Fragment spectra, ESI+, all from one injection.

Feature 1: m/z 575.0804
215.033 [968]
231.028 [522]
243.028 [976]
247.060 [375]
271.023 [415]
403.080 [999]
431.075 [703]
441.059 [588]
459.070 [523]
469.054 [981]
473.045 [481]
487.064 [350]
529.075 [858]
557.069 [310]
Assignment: Likely formula C29H18O13 ([M+H]+, ion C29H19O13+). Estimated probability 0.92. tR 352 s.
Assigned peaks: 557.069 = C29H17O12+ | 529.075 = C28H17O11+ | 487.064 = C26H15O10+ | 459.070 = C25H15O9+ | 441.059 = C25H13O8+ | 431.075 = C24H15O8+ | 403.080 = C23H15O7+ | 247.060 = C13H11O5+ | 243.028 = C13H7O5+ | 231.028 = C12H7O5+ | 215.033 = C12H7O4+

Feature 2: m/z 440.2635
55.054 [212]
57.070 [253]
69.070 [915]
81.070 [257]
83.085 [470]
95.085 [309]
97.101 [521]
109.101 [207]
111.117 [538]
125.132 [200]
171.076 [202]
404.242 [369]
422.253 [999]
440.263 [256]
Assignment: Ion formula C23H38NO7+; adduct and structure open. Estimated probability 0.93. tR 354 s.
Assigned peaks: 440.263 = C23H38NO7+ precursor | 422.253 = C23H36NO6+ | 404.242 = C23H34NO5+ | 125.132 = C9H17+ | 111.117 = C8H15+ | 109.101 = C8H13+ | 97.101 = C7H13+ | 95.085 = C7H11+ | 83.085 = C6H11+ | 81.070 = C6H9+ | 69.070 = C5H9+ | 57.070 = C4H9+ | 55.054 = C4H7+

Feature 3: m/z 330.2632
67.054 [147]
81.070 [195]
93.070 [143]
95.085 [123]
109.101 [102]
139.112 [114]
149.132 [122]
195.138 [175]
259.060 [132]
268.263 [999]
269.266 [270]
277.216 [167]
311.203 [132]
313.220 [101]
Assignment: Ion formula C18H36NO4+; adduct and structure open. Estimated probability 1.00. tR 355 s.
Assigned peaks: 277.216 = C18H29O2+ | 268.263 = C17H34NO+ | 149.132 = C11H17+ | 139.112 = C9H15O+ | 109.101 = C8H13+ | 95.085 = C7H11+ | 93.070 = C7H9+ | 81.070 = C6H9+ | 67.054 = C5H7+

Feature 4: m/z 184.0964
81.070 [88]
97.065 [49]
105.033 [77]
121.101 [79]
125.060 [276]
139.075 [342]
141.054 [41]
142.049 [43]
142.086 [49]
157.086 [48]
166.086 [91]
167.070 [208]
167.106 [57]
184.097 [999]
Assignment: Ion formula C9H14NO3+; adduct and structure open. Estimated probability 1.00. tR 335 s.
Assigned peaks: 184.097 = C9H14NO3+ precursor | 167.070 = C9H11O3+ | 166.086 = C9H12NO2+ | 157.086 = C8H13O3+ | 142.086 = C7H12NO2+ | 142.049 = C6H8NO3+ | 141.054 = C7H9O3+ | 139.075 = C8H11O2+ | 125.060 = C7H9O2+ | 105.033 = C7H5O+ | 97.065 = C6H9O+ | 81.070 = C6H9+

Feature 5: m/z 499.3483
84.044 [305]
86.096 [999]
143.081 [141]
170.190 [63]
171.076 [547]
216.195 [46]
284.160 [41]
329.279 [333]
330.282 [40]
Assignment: Likely formula C25H46N4O6 ([M+H]+, ion C25H47N4O6+). Estimated probability 0.97. tR 345 s.
Assigned peaks: 329.279 = C18H37N2O3+ | 284.160 = C13H22N3O4+ | 216.195 = C12H26NO2+ | 171.076 = C7H11N2O3+ | 170.190 = C11H24N+ | 143.081 = C6H11N2O2+ | 86.096 = C5H12N+ | 84.044 = C4H6NO+

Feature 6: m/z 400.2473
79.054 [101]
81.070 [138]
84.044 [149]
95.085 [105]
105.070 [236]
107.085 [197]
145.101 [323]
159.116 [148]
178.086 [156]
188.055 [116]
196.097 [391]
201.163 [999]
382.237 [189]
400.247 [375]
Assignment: [M+H]+, C24H33NO4, OC(C)C1N=C(O)C(=C(O)C2(C)C(C=CC=CC)C=CC3CC(C)CCC32)C1=O, Altersetin [level 2] Alternative with the same formula: CC=CC=CC1C=CC2CC(C)CCC2C1(C)C(=O)c1c(O)[nH]c(C(C)O)c1O. Compound class: Organoheterocyclic compounds / Pyrrolines. tR 354 s.
Assigned peaks: 400.247 = C24H34NO4+ precursor | 382.237 = C24H32NO3+ | 201.163 = C15H21+ | 196.097 = C10H14NO3+ | 178.086 = C10H12NO2+ | 159.116 = C12H15+ | 145.101 = C11H13+ | 107.085 = C8H11+ | 105.070 = C8H9+ | 95.085 = C7H11+ | 84.044 = C4H6NO+ | 81.070 = C6H9+ | 79.054 = C6H7+

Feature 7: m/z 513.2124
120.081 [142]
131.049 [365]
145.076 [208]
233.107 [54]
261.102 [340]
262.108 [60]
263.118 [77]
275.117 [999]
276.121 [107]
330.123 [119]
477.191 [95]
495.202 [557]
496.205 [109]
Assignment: Likely formula C29H28N4O5 ([M+H]+, ion C29H29N4O5+). Likely class: Carboxylic acids and derivatives. Estimated probability 0.99. tR 335 s.
Assigned peaks: 495.202 = C29H27N4O4+ | 477.191 = C29H25N4O3+ | 330.123 = C20H16N3O2+ | 275.117 = C18H15N2O+ | 263.118 = C17H15N2O+ | 261.102 = C17H13N2O+ | 233.107 = C16H13N2+ | 145.076 = C9H9N2+ | 131.049 = C9H7O+ | 120.081 = C8H10N+

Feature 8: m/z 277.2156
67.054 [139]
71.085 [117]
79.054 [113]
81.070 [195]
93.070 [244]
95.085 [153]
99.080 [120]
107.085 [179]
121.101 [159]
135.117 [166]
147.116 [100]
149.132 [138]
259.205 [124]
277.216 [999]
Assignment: Ion formula C18H29O2+; adduct and structure open. Estimated probability 1.00. tR 342 s.
Assigned peaks: 277.216 = C18H29O2+ precursor | 259.205 = C18H27O+ | 149.132 = C11H17+ | 147.116 = C11H15+ | 135.117 = C10H15+ | 121.101 = C9H13+ | 107.085 = C8H11+ | 99.080 = C6H11O+ | 95.085 = C7H11+ | 93.070 = C7H9+ | 81.070 = C6H9+ | 79.054 = C6H7+ | 71.085 = C5H11+ | 67.054 = C5H7+

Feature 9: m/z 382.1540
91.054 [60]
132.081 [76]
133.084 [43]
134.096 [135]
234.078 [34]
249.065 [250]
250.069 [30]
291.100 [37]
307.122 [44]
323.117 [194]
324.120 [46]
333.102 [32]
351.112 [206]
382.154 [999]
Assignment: Level 3: C24H19N3O2 | [M+H]+ | Benzomalvin-A or isomer | CN1C(=O)c2ccccc2-n2c(nc3ccccc3c2=O)C1Cc1ccccc1. tR 338 s.
Assigned peaks: 382.154 = C24H20N3O2+ precursor | 351.112 = C23H15N2O2+ | 333.102 = C23H13N2O+ | 323.117 = C22H15N2O+ | 307.122 = C22H15N2+ | 291.100 = C17H13N3O2+• | 249.065 = C15H9N2O2+ | 234.078 = C15H10N2O+• | 134.096 = C9H12N+

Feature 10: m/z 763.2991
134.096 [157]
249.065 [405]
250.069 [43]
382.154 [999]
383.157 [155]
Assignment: Ion formula C48H39N6O4+; adduct and structure open. Likely class: Pyrimidodiazepines. Estimated probability 0.92. tR 334 s.
Assigned peaks: 382.154 = C24H20N3O2+ | 249.065 = C15H9N2O2+ | 134.096 = C9H12N+

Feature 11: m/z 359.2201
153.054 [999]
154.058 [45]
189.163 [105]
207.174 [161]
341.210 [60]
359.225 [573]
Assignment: No annotation. tR 336 s.

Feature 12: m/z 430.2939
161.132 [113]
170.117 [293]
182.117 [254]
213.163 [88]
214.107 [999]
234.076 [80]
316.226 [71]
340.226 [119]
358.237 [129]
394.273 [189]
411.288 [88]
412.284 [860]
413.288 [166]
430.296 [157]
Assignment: Level 2: C26H39NO4 | [M+H]+ | CCC(C)c1c(O)c(C(=O)C2C3C(C)CC(C)CC3C=CC2C2(C)OC2C)c(O)n1C Isomers are not excluded. tR 356 s.
Assigned peaks: 430.296 = C26H40NO4+ precursor | 412.284 = C26H38NO3+ | 394.273 = C26H36NO2+ | 358.237 = C22H32NO3+ from *C1C=CC2CC(C)CC(C)C2C1C(=O)c1c(O)c(C(C)CC)n(C)c1O | 340.226 = C22H30NO2+ | 316.226 = C20H30NO2+ | 214.107 = C10H16NO4+ | 213.163 = C16H21+ | 182.117 = C10H16NO2+ | 170.117 = C9H16NO2+ from *c1c(O)c(C(C)CC)n(C)c1O | 161.132 = C12H17+

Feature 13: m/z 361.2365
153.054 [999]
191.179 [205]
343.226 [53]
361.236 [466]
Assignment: Ion formula C22H33O4+; adduct and structure open. Estimated probability 1.00. tR 349 s.
Assigned peaks: 361.236 = C22H33O4+ precursor | 343.226 = C22H31O3+ | 191.179 = C14H23+ | 153.054 = C8H9O3+

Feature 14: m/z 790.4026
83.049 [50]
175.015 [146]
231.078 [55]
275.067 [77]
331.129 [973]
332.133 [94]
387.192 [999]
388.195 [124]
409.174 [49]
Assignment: Unknown. tR 340 s.

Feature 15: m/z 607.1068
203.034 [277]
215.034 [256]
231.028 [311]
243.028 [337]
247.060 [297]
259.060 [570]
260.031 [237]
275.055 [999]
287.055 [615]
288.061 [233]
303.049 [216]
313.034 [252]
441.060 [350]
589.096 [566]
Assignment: Formula C30H22O14, ion [M+H]+. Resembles Xanthoepocin 130120 (C1(=O)c2cc3cc(C)oc(=O)c3c(O)c2C(O)C2(C34OC3(OC)C(=O)c3cc5cc(C)oc(=O)c5c(O)c3C4O)OC12OC) but not peak for peak; possibly an isomer. tR 352 s.
Assigned peaks: 589.096 = C30H21O13+ | 441.060 = C25H13O8+ | 313.034 = C16H9O7+ | 303.049 = C15H11O7+ | 287.055 = C15H11O6+ | 275.055 = C14H11O6+ | 259.060 = C14H11O5+ | 247.060 = C13H11O5+ | 243.028 = C13H7O5+ | 231.028 = C12H7O5+ | 215.034 = C12H7O4+

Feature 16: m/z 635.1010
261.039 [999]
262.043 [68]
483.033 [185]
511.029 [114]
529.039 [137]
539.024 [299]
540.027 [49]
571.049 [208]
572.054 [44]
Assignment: No confident match or formula. tR 336 s.

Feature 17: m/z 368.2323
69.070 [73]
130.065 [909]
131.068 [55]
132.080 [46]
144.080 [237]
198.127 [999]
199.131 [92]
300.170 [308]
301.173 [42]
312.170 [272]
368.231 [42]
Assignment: Level 3: related to the [M+H]+ ion of Tryprostatin B, CC(C)=CCc1[nH]c2ccccc2c1CC1NC(=O)C2CCCN2C1=O, with +CH4 (+16.0313 Da). 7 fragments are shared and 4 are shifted. Formula C22H29N3O2, [M+H]+. Treat the relationship as a lead only. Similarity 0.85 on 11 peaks. tR 337 s.
Assigned peaks: 368.231 = C22H30N3O2+ precursor | 312.170 = C18H22N3O2+ | 300.170 = C17H22N3O2+ | 198.127 = C14H16N+ | 130.065 = C9H8N+ | 69.070 = C5H9+

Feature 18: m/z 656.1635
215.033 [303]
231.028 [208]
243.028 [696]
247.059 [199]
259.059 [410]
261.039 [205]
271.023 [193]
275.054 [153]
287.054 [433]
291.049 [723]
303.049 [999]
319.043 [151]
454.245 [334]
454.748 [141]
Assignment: Unknown. tR 338 s.

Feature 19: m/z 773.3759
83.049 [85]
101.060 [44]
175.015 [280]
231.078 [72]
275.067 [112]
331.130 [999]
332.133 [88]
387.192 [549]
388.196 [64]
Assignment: No annotation. tR 340 s.

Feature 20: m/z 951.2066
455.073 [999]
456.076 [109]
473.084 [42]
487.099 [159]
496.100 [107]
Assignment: No confident match or formula. tR 351 s.

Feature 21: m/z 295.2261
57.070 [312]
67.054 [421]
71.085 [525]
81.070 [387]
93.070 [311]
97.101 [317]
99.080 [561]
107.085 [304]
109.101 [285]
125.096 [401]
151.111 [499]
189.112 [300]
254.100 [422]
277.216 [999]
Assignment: Ion formula C18H31O3+; adduct and structure open. Estimated probability 1.00. tR 338 s.
Assigned peaks: 277.216 = C18H29O2+ | 151.111 = C10H15O+ | 125.096 = C8H13O+ | 109.101 = C8H13+ | 107.085 = C8H11+ | 99.080 = C6H11O+ | 97.101 = C7H13+ | 93.070 = C7H9+ | 81.070 = C6H9+ | 71.085 = C5H11+ | 67.054 = C5H7+ | 57.070 = C4H9+

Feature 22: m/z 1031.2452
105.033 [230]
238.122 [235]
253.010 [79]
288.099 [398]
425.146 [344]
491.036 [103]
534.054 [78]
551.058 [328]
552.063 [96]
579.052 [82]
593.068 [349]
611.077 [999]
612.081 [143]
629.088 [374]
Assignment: No annotation. tR 354 s.

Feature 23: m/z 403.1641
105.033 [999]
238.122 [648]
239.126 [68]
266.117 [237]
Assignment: Likely formula C24H22N2O4 ([M+H]+, ion C24H23N2O4+). Estimated probability 0.96. tR 353 s.
Assigned peaks: 266.117 = C17H16NO2+ | 238.122 = C16H16NO+ | 105.033 = C7H5O+

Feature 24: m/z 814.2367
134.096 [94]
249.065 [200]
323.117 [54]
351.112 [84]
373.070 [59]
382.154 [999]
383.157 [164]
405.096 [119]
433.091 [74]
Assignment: Unknown. tR 351 s.

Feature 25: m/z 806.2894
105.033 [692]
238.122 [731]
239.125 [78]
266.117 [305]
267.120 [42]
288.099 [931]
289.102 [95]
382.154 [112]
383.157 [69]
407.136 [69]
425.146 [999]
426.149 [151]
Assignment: No confident match or formula. tR 357 s.

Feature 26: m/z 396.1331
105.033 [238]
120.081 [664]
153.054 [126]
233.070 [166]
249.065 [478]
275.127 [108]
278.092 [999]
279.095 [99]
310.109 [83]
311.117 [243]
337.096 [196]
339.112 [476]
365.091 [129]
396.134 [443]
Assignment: Level 3: C24H17N3O3 | [M+H]+ | 6'-methyl-3-phenylspiro[oxirane-2,7'-quinazolino[3,2-a][1,4]benzodiazepine]-5',13'-dione or isomer | c1(C2OC23c2nc4ccccc4c(=O)n2-c2ccccc2C(=O)N3C)ccccc1. Class: Pyrimidodiazepines. tR 336 s.
Assigned peaks: 396.134 = C24H18N3O3+ precursor | 365.091 = C23H13N2O3+ | 339.112 = C22H15N2O2+ | 337.096 = C22H13N2O2+ | 311.117 = C21H15N2O+ | 278.092 = C16H12N3O2+ | 249.065 = C15H9N2O2+ | 233.070 = C15H9N2O+ | 120.081 = C8H10N+ | 105.033 = C7H5O+

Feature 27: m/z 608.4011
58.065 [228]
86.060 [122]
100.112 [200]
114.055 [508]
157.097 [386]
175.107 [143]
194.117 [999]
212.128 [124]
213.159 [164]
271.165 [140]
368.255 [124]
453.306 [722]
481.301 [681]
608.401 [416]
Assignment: Likely formula C31H53N5O7 ([M+H]+, ion C31H54N5O7+). Likely class: Peptidomimetics. Estimated probability 1.00. tR 345 s.
Assigned peaks: 608.401 = C31H54N5O7+ precursor | 481.301 = C24H41N4O6+ | 453.306 = C23H41N4O5+ | 271.165 = C13H23N2O4+ | 213.159 = C11H21N2O2+ | 212.128 = C11H18NO3+ | 194.117 = C11H16NO2+ | 175.107 = C7H15N2O3+ | 157.097 = C7H13N2O2+ | 114.055 = C5H8NO2+ | 100.112 = C6H14N+ | 86.060 = C4H8NO+ | 58.065 = C3H8N+
Candidates for C31H53N5O7 [M+H]+, with the chance of each: CCC(C)C1NC(=O)C2CCCN2C(=O)C(C(C)CC)OC(=O)CCNC(=O)C(C)N(C)C(=O)C(C(C)CC)N(C)C1=O, p=0.07 | CCC(C)C1N=C(O)C2CCCN2C(=O)C(CC(C)C)OC(=O)CCN=C(O)C(C)N(C)C(=O)C(C(C)CC)N(C)C1=O, p=0.06 | something else, p=0.87

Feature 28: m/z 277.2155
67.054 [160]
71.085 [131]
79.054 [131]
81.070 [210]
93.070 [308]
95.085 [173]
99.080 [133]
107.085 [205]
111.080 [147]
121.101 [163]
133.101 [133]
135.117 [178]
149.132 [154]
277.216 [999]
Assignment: Ion formula C18H29O2+; adduct and structure open. Estimated probability 1.00. tR 356 s.
Assigned peaks: 277.216 = C18H29O2+ precursor | 149.132 = C11H17+ | 135.117 = C10H15+ | 133.101 = C10H13+ | 121.101 = C9H13+ | 111.080 = C7H11O+ | 107.085 = C8H11+ | 99.080 = C6H11O+ | 95.085 = C7H11+ | 93.070 = C7H9+ | 81.070 = C6H9+ | 79.054 = C6H7+ | 71.085 = C5H11+ | 67.054 = C5H7+

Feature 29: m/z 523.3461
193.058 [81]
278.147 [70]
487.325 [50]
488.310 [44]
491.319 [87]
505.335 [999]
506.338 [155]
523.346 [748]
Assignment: Likely formula C25H48N4O6 ([M+Na]+, ion C25H48N4NaO6+). Likely class: Carboxylic acids and derivatives. Estimated probability 0.99. tR 342 s.
Assigned peaks: 523.346 = C25H48N4NaO6+ precursor | 505.335 = C25H46N4NaO5+ | 491.319 = C24H44N4NaO5+ | 278.147 = C12H21N3NaO3+ | 193.058 = C7H10N2NaO3+

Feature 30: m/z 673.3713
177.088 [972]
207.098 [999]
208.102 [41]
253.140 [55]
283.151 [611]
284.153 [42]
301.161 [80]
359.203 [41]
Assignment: Unknown. tR 346 s.

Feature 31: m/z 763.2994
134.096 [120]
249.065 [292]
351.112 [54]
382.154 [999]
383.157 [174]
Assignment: Ion formula C48H39N6O4+; adduct and structure open. Estimated probability 0.92. tR 355 s.
Assigned peaks: 382.154 = C24H20N3O2+ | 351.112 = C23H15N2O2+ | 249.065 = C15H9N2O2+ | 134.096 = C9H12N+

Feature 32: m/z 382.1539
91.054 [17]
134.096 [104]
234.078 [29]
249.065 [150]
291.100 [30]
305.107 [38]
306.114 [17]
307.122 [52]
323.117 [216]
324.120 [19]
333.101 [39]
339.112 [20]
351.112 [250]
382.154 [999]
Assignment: [M+H]+ of C24H19N3O2. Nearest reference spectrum Benzomalvin-A, CN1C(=O)c2ccccc2-n2c(nc3ccccc3c2=O)C1Cc1ccccc1; the fit is partial, so an isomer is as likely. Compound class: Organoheterocyclic compounds / Pyrimidodiazepines. tR 350 s.
Assigned peaks: 382.154 = C24H20N3O2+ precursor | 351.112 = C23H15N2O2+ | 333.101 = C23H13N2O+ | 323.117 = C22H15N2O+ | 307.122 = C22H15N2+ | 305.107 = C22H13N2+ | 291.100 = C17H13N3O2+• | 249.065 = C15H9N2O2+ | 234.078 = C15H10N2O+• | 134.096 = C9H12N+

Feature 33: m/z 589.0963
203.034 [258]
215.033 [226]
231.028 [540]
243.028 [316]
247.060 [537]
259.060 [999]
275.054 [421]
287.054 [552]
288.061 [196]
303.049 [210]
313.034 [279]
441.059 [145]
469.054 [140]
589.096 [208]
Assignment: Ion formula C30H21O13+; adduct and structure open. Likely class: Naphthopyrans. Estimated probability 1.00. tR 341 s.
Assigned peaks: 589.096 = C30H21O13+ precursor | 441.059 = C25H13O8+ | 313.034 = C16H9O7+ | 303.049 = C15H11O7+ | 287.054 = C15H11O6+ | 275.054 = C14H11O6+ | 259.060 = C14H11O5+ | 247.060 = C13H11O5+ | 243.028 = C13H7O5+ | 231.028 = C12H7O5+ | 215.033 = C12H7O4+ | 203.034 = C11H7O4+

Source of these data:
Study organism: Alternaria
Instrument: Q Exactive
Study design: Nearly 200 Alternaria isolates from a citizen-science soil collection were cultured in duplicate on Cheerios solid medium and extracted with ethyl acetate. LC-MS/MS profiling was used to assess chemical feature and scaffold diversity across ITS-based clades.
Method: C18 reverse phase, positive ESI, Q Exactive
Extract: ethyl acetate
Time: 3 weeks
Material: fungal culture extract
Title: Chemical and Genetic Fungal Diversity
Repository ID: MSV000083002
